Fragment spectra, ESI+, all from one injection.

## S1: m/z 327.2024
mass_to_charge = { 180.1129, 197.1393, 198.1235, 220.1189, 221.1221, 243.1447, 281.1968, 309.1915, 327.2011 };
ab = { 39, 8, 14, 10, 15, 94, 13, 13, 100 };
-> Best ion formula, uncertain: C15H27N4O4+. Class: Carboxylic acids and derivatives. RT 8.5 min.
Assigned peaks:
180.1129 = C9H14N3O+
197.1393 = C9H17N4O+
198.1235 = C9H16N3O2+
243.1447 = C10H19N4O3+ (loss of C5H8O)
281.1968 = C14H25N4O2+ (loss of CH2O2)
309.1915 = C15H25N4O3+ (loss of H2O)
327.2011 = C15H27N4O4+ (precursor)

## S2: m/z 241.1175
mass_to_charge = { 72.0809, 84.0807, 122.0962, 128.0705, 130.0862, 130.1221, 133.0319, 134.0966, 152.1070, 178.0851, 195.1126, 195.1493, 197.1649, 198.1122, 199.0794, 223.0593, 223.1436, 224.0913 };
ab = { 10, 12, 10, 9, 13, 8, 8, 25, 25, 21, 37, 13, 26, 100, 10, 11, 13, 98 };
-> Ion C11H17N2O4+, likely [M+H]+ of C11H16N2O4; structure open. RT 8.5 min.
Assigned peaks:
72.0809 = C4H10N+
84.0807 = C5H10N+
122.0962 = C8H12N+
128.0705 = C6H10NO2+
130.0862 = C6H12NO2+
134.0966 = C9H12N+
152.1070 = C9H14NO+ (loss of C2H3NO3)
178.0851 = C10H12NO2+ (loss of CH5NO2)
195.1126 = C10H15N2O2+ (loss of CH2O2)
198.1122 = C10H16NO3+ (loss of HNCO)
224.0913 = C11H14NO4+ (loss of NH3)

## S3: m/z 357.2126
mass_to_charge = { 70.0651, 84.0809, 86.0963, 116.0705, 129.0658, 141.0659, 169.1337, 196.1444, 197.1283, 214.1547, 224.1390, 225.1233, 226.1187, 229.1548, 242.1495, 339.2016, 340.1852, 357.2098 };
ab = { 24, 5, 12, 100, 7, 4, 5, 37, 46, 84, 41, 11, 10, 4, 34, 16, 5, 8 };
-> Ion C16H29N4O5+, likely [M+H]+ of C16H28N4O5; structure open. RT 8.5 min.
Assigned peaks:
70.0651 = C4H8N+
84.0809 = C5H10N+
86.0963 = C5H12N+
116.0705 = C5H10NO2+
129.0658 = C5H9N2O2+
141.0659 = C6H9N2O2+
169.1337 = C9H17N2O+
196.1444 = C10H18N3O+
197.1283 = C10H17N2O2+
214.1547 = C10H20N3O2+
224.1390 = C11H18N3O2+
225.1233 = C11H17N2O3+
226.1187 = C10H16N3O3+
229.1548 = C11H21N2O3+
242.1495 = C11H20N3O3+
339.2016 = C16H27N4O4+ (loss of H2O)
340.1852 = C16H26N3O5+ (loss of NH3)
357.2098 = C16H29N4O5+ (precursor)
Possible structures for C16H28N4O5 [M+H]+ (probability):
Gln-Leu-Pro, CC(C)CC(NC(=O)C(N)CCC(N)=O)C(=O)N1CCCC1C(=O)O 46%
Gln-Ile-Pro, CCC(C)C(NC(=O)C(N)CCC(N)=O)C(=O)N1CCCC1C(=O)O 12%
something else 42%

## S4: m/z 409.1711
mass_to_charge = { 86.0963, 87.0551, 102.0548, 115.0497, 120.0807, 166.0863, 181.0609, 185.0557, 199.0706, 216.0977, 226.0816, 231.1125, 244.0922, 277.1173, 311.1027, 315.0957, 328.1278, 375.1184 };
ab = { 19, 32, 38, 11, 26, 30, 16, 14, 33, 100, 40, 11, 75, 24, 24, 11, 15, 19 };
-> Ion C18H25N4O7+, likely [M+H]+ of C18H24N4O7; structure open. RT 8.4 min.
Assigned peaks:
86.0963 = C5H12N+
87.0551 = C3H7N2O+
102.0548 = C4H8NO2+
115.0497 = C4H7N2O2+
120.0807 = C8H10N+
166.0863 = C9H12NO2+
181.0609 = C8H9N2O3+
185.0557 = C7H9N2O4+
199.0706 = C8H11N2O4+
216.0977 = C8H14N3O4+
226.0816 = C9H12N3O4+
231.1125 = C13H15N2O2+
244.0922 = C9H14N3O5+
277.1173 = C14H17N2O4+
311.1027 = C17H15N2O4+ (loss of CH10N2O3)
328.1278 = C17H18N3O4+ (loss of CH7NO3)
Possible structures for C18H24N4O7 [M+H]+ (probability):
Asn-Glu-Phe, NC(=O)CC(N)C(=O)NC(CCC(=O)O)C(=O)NC(Cc1ccccc1)C(=O)O 49%
something else 51%

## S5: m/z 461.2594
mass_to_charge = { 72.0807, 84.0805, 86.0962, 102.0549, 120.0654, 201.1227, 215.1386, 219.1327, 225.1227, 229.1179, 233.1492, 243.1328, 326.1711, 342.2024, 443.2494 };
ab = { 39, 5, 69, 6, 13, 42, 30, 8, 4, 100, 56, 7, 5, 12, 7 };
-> Ion C20H37N4O8+, likely [M+H]+ of C20H36N4O8; structure open. RT 8.5 min.
Assigned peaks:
72.0807 = C4H10N+
84.0805 = C5H10N+
86.0962 = C5H12N+
102.0549 = C4H8NO2+
120.0654 = C4H10NO3+
201.1227 = C9H17N2O3+
215.1386 = C10H19N2O3+
219.1327 = C9H19N2O4+
225.1227 = C11H17N2O3+
229.1179 = C10H17N2O4+
233.1492 = C10H21N2O4+
243.1328 = C11H19N2O4+
326.1711 = C15H24N3O5+
342.2024 = C16H28N3O5+
443.2494 = C20H35N4O7+ (loss of H2O)

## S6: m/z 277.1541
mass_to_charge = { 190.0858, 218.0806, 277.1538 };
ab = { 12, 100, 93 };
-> Best ion formula, uncertain: C15H21N2O3+. RT 8.5 min.
Assigned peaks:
190.0858 = C11H12NO2+ (loss of C4H9NO)
218.0806 = C12H12NO3+ (loss of C3H9N)
277.1538 = C15H21N2O3+ (precursor)
Possible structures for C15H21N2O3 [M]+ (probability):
C[N+](C)(C)CCOC(=O)CC1C(=O)Nc2ccccc21 (in silico) 13%
something else 87%

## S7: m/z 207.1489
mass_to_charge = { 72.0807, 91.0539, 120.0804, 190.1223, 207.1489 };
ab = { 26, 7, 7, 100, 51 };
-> Ion C12H19N2O+, likely [M+H]+ of C12H18N2O; structure open. Class: Benzene and substituted derivatives. RT 8.5 min.
Assigned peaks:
72.0807 = C4H10N+
91.0539 = C7H7+
120.0804 = C8H10N+ (loss of C4H9NO)
190.1223 = C12H16NO+ (loss of NH3)
207.1489 = C12H19N2O+ (precursor)
Possible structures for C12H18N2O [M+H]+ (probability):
N-(4-aminobutyl)-2-phenylacetamide, NCCCCNC(=O)Cc1ccccc1 (in silico) 22%
something else 78%

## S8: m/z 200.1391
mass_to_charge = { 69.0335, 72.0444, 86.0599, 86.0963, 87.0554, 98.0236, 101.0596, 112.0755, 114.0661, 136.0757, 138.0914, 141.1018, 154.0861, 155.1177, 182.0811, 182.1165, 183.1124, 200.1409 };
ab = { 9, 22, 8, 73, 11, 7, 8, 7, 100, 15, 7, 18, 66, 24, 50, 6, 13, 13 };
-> Best ion formula, uncertain: C9H18N3O2+. Class: Carboxylic acids and derivatives. RT 8.5 min.
Assigned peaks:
69.0335 = C4H5O+
72.0444 = C3H6NO+
86.0599 = C4H8NO+
86.0963 = C5H12N+
87.0554 = C3H7N2O+
98.0236 = C4H4NO2+
101.0596 = C5H9O2+ (loss of C4H9N3)
112.0755 = C6H10NO+ (loss of C3H8N2O)
114.0661 = C4H8N3O+ (loss of C5H10O)
136.0757 = C8H10NO+ (loss of CH8N2O)
138.0914 = C8H12NO+ (loss of CH6N2O)
141.1018 = C7H13N2O+ (loss of C2H5NO)
154.0861 = C8H12NO2+ (loss of CH6N2)
155.1177 = C8H15N2O+ (loss of CH3NO)
183.1124 = C9H15N2O2+ (loss of NH3)
200.1409 = C9H18N3O2+ (precursor)

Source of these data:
Organism: Homo sapiens
This injection: material: stool; extract: wet; treatment: omnivore diet; method: LC-MS/MS positive, data-dependent MS2 setting IE2
Study: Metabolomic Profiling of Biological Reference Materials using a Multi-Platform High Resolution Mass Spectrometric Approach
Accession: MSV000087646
